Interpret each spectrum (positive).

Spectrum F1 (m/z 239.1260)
- S (> 50 %): 179.1050 [C11H15O2+] 207.0997 [C12H15O3+] 239.1256 [C13H19O4+ (precursor)]
- M (10–50 %): 123.0430 [C7H7O2+] 133.1001 [C10H13+] 161.0947 [C11H13O+] 175.1102 [C12H15O+] 193.1205 [C12H17O2+] 203.1048 [C13H15O2+] 221.1153 [C13H17O3+]
Call: Composition C13H19O4+; not identified further. Confidence 1.00. Elutes at 361 s.

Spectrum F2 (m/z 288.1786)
- S (> 50 %): 239.1256 [C13H19O4+]
- M (10–50 %): 121.1002 [C9H13+] 175.1102 [C12H15O+] 179.1051 [C11H15O2+] 193.1205 [C12H17O2+] 203.1049 [C13H15O2+] 221.1153 [C13H17O3+]
- W (≤ 10 %): 137.0586 [C8H9O2+] 157.0998 [C12H13+] 211.1310 [C12H19O3+]
Call: Composition C14H26NO5+; not identified further. Confidence 1.00. Elutes at 362 s.

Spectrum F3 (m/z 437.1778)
- S (> 50 %): 437.1751 [C22H29O9+ (precursor)]
- M (10–50 %): 299.1252 [C18H19O4+] 327.1200 [C19H19O5+] 341.1355 [C20H21O5+] 359.1458 [C20H23O6+] 377.1561 [C20H25O7+] 387.1408 [C21H23O7+] 405.1510 [C21H25O8+] 419.1666 [C22H27O8+] 419.2028
Call: C22H29O9+; most likely C22H28O9 as [M+H]+. No structure assigned. Confidence 0.90. Elutes at 363 s.

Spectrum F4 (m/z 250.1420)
- S (> 50 %): 250.1414 [C14H20NO3+ (precursor)]
- M (10–50 %): 162.0899 [C10H12NO+] 190.1209 [C12H16NO+] 191.1287 [C12H17NO+•]
- W (≤ 10 %): 134.0952 [C9H12N+] 148.1108 [C10H14N+] 162.1263 [C11H16N+] 172.1106 [C12H14N+] 176.1054 [C11H14NO+] 232.1305 [C14H18NO2+]
Call: Composition C14H20NO3+; not identified further. Confidence 1.00. Elutes at 363 s.

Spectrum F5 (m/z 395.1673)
- S (> 50 %): 395.1652 [C20H27O8+ (precursor)]
- M (10–50 %): 257.1149 [C16H17O3+] 271.1304 [C17H19O3+] 289.1411 [C17H21O4+] 299.1251 [C18H19O4+] 317.1354 [C18H21O5+] 345.1309 [C19H21O6+] 363.1390 377.1564 [C20H25O7+] 377.1929
Call: C20H27O8+; most likely C20H26O8 as [M+H]+. No structure assigned. Confidence 0.91. Elutes at 365 s.

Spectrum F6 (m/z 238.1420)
- S (> 50 %): 238.1415 [C13H20NO3+ (precursor)]
- M (10–50 %): 220.1311 [C13H18NO2+] 222.1104 [C12H16NO3+]
- W (≤ 10 %): 146.0587 146.0952 [C10H12N+] 148.0743 [C9H10NO+] 160.1108 [C11H14N+] 164.1055 [C10H14NO+] 178.0844 [C10H12NO2+] 182.0795 [C9H12NO3+]
Call: C13H20NO3+; most likely C13H19NO3 as [M+H]+. No structure assigned. Confidence 0.88. Elutes at 366 s.

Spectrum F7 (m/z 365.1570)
- S (> 50 %): 365.1549 [C19H25O7+ (precursor)]
- M (10–50 %): 245.1150 [C15H17O3+] 259.1306 [C16H19O3+] 287.1251 [C17H19O4+] 301.1405 [C18H21O4+] 305.1341 319.1508 [C18H23O5+] 333.1288 347.1456 [C19H23O6+] 347.1823
Call: Composition C19H25O7+; not identified further. Confidence 1.00. Elutes at 367 s.

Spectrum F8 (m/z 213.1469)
- S (> 50 %): 135.1157 [C10H15+] 159.1154 [C12H15+] 177.1258 [C12H17O+] 195.1362 [C12H19O2+]
- M (10–50 %): 133.1001 [C10H13+] 135.0793 [C9H11O+] 137.0949 [C9H13O+] 149.1312 [C11H17+] 153.0896 [C9H13O2+] 181.0843
Call: Composition C12H21O3+; not identified further. Confidence 0.99. Elutes at 369 s.

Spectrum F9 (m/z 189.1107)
- S (> 50 %): 143.0690 [C7H11O3+]
- M (10–50 %): 125.0586 [C7H9O2+] 125.0950 [C8H13O+] 129.0899 [C7H13O2+] 157.0844 [C8H13O3+] 175.0949 [C8H15O4+] 189.1103 [C9H17O4+ (precursor)]
- W (≤ 10 %): 161.0945
Call: C9H17O4+; most likely C9H16O4 as [M+H]+. No structure assigned. Confidence 0.98. Elutes at 369 s.

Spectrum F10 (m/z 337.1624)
- S (> 50 %): 337.1601 [C18H25O6+ (precursor)]
- M (10–50 %): 217.1204 [C14H17O2+] 231.1357 [C15H19O2+] 245.1151 [C15H17O3+] 259.1305 [C16H19O3+] 273.1465 [C17H21O3+] 277.1410 [C16H21O4+] 287.1253 [C17H19O4+] 291.1562 [C17H23O4+] 319.1511 [C18H23O5+]
Call: Composition C18H25O6+; not identified further. Confidence 1.00. Elutes at 370 s.

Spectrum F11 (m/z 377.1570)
- S (> 50 %): 359.1458 [C20H23O6+] 377.1554 [C20H25O7+ (precursor)]
- M (10–50 %): 155.0689 [C8H11O3+] 203.0685 [C12H11O3+] 205.0842 [C12H13O3+] 267.0838 [C13H15O6+] 329.1356 [C19H21O5+] 331.1510 [C19H23O5+] 341.1354 [C20H21O5+] 347.1460 [C19H23O6+]
Call: Composition C20H25O7+; not identified further. Confidence 0.99. Elutes at 373 s.

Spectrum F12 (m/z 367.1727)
- S (> 50 %): 289.1411 [C17H21O4+] 367.1708 [C19H27O7+ (precursor)]
- M (10–50 %): 229.1204 [C15H17O2+] 243.1358 [C16H19O2+] 271.1305 [C17H19O3+] 303.1565 [C18H23O4+] 317.1358 [C18H21O5+] 331.1510 [C19H23O5+] 335.1455 [C18H23O6+] 349.1610 [C19H25O6+]
Call: Composition C19H27O7+; not identified further. Confidence 1.00. Elutes at 374 s.

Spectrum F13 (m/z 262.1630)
- S (> 50 %): 153.0896 [C9H13O2+] 181.0843 [C10H13O3+]
- M (10–50 %): 125.0950 [C8H13O+] 135.0793 [C9H11O+] 167.1052 [C10H15O2+] 199.0947 [C10H15O4+] 213.1102 [C11H17O4+]
- W (≤ 10 %): 171.1001 185.1156 [C10H17O3+]
Call: Composition C12H24NO5+; not identified further. Confidence 1.00. Elutes at 375 s.

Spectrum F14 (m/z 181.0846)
- S (> 50 %): 125.0950 [C8H13O+] 153.0896 [C9H13O2+] 181.0843 [C10H13O3+ (precursor)]
- M (10–50 %): 121.1002 123.0794 [C8H11O+] 125.0587 [C7H9O2+] 129.0536 [C6H9O3+] 135.0793 [C9H11O+] 139.9867 163.0740 [C10H11O2+]
Call: Composition C10H13O3+; not identified further. Confidence 1.00. Elutes at 375 s.

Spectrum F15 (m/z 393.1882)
- S (> 50 %): 393.1862 [C21H29O7+ (precursor)]
- M (10–50 %): 269.1510 [C18H21O2+] 315.1565 [C19H23O4+] 329.1719 [C20H25O4+] 333.1659 [C19H25O5+] 343.1514 [C20H23O5+] 357.1666 [C21H25O5+] 361.1610 [C20H25O6+] 375.1408 375.1773 [C21H27O6+]
Call: C21H29O7+; most likely C21H28O7 as [M+H]+. No structure assigned. Confidence 0.78. Elutes at 375 s.

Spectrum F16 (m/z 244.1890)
- S (> 50 %): 226.1781 [C13H24NO2+]
- M (10–50 %): 163.1467 [C12H19+] 180.1731 [C12H22N+]
- W (≤ 10 %): 173.1310 [C13H17+] 181.1571 [C12H21O+] 198.1834 [C12H24NO+] 208.1678 [C13H22NO+]
Call: C13H26NO3+; most likely C13H25NO3 as [M+H]+. No structure assigned. Confidence 0.96. Elutes at 378 s.
Chance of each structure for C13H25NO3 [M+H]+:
  13-amino-13-oxotridecanoic acid, NC(=O)CCCCCCCCCCCC(=O)O (in silico) (21%)
  something else (79%)

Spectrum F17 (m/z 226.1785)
- S (> 50 %): 180.1730 [C12H22N+] 226.1781 [C13H24NO2+ (precursor)]
- M (10–50 %): 121.1002 [C9H13+] 163.1467 [C12H19+] 173.1309 [C13H17+] 181.1570 [C12H21O+] 198.1834 [C12H24NO+] 208.1677 [C13H22NO+]
- W (≤ 10 %): 124.1110 [C8H14N+] 138.1266 [C9H16N+]
Call: Composition C13H24NO2+; not identified further. Confidence 1.00. Elutes at 379 s.

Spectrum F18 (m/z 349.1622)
- S (> 50 %): 349.1603 [C19H25O6+ (precursor)]
- M (10–50 %): 229.1203 [C15H17O2+] 243.1359 [C16H19O2+] 271.1305 [C17H19O3+] 285.1459 [C18H21O3+] 289.1405 [C17H21O4+] 303.1563 [C18H23O4+] 317.1352 [C18H21O5+] 331.1511 [C19H23O5+] 331.1865
Call: Composition C19H25O6+; not identified further. Confidence 1.00. Elutes at 380 s.

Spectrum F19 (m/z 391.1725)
- S (> 50 %): 149.0220 [C8H5O3+] 391.1704 [C21H27O7+ (precursor)]
- M (10–50 %): 285.1462 [C18H21O3+] 299.1252 [C18H19O4+] 313.1407 [C19H21O4+] 331.1506 [C19H23O5+] 345.1662 [C20H25O5+] 359.1451 [C20H23O6+] 373.1616 [C21H25O6+] 373.1978
Call: Composition C21H27O7+; not identified further. Confidence 1.00. Elutes at 381 s.

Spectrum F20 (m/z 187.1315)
- S (> 50 %): 137.0949 [C9H13O+] 155.1052 [C9H15O2+] 173.1157 [C9H17O3+]
- M (10–50 %): 127.1106 [C8H15O+] 145.1000 146.0589 159.0789 159.1155 172.0869
- W (≤ 10 %): 131.0843
Call: C10H19O3+; most likely C10H18O3 as [M+H]+. No structure assigned. Confidence 0.96. Elutes at 381 s.

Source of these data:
Instrument: Orbitrap Fusion
Preparation in this study: Positive mode LC-MS/MS on an Orbitrap Fusion; MS2 acquisition.
Method: positive mode, MS2, Orbitrap Fusion
Project: DOM Interlab-LCMS 2021 - lab20
Repository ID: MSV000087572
